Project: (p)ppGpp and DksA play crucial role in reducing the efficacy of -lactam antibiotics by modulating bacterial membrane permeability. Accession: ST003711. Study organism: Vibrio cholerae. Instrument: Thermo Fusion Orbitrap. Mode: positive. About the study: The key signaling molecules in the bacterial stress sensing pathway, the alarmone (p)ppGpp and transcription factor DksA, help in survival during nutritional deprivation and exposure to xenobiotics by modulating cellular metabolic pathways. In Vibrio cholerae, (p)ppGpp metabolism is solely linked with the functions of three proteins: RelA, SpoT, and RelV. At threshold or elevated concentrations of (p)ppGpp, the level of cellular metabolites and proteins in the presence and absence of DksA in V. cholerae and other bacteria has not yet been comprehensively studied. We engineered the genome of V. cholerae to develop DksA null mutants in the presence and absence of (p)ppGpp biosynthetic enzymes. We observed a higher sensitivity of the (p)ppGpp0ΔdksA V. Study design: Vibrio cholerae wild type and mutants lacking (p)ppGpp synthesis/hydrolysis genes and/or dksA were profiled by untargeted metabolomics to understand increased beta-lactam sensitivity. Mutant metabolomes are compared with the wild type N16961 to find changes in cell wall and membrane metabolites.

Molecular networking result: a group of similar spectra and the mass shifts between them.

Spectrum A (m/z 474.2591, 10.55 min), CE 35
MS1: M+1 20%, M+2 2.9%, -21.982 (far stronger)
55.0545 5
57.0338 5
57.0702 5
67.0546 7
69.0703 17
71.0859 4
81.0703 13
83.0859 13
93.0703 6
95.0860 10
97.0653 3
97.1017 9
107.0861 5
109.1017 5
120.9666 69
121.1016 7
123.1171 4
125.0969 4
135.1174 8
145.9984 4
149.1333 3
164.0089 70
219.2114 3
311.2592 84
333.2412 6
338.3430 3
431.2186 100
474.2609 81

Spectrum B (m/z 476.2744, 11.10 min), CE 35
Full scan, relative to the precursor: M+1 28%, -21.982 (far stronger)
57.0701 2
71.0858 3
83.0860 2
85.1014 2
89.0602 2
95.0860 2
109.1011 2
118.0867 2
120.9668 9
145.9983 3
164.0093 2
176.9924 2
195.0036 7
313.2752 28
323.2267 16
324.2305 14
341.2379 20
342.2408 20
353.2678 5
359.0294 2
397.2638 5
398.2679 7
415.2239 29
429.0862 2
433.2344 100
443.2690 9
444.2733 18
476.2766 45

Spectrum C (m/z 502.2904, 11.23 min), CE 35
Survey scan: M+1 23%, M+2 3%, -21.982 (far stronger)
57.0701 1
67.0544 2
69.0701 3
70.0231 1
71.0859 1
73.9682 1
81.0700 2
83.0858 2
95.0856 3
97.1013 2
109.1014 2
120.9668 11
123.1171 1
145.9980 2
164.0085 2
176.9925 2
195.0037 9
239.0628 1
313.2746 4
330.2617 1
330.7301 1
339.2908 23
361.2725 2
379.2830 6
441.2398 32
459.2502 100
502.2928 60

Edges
A to C: +28.0313, +C2H4
B to C: +26.0159, +C2H2

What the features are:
A: Peaks explained: 431.2186 C19H37NaO7P+, 311.2592 C19H35O3+. Likely formula C21H42NO7P ([M+Na]+, ion C21H42NNaO7P+). Likely class: Glycerophospholipids. Confidence 0.99.
C: Fragments: 459.2502 C21H41NaO7P+, 441.2398 C21H39NaO6P+, 339.2908 C21H39O3+. LPE 18:1, C23H46NO7P, [M+Na]+ (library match).
B: C21H44NO7P, [M+Na]+: LPE 16:0 or an isomer (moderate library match).
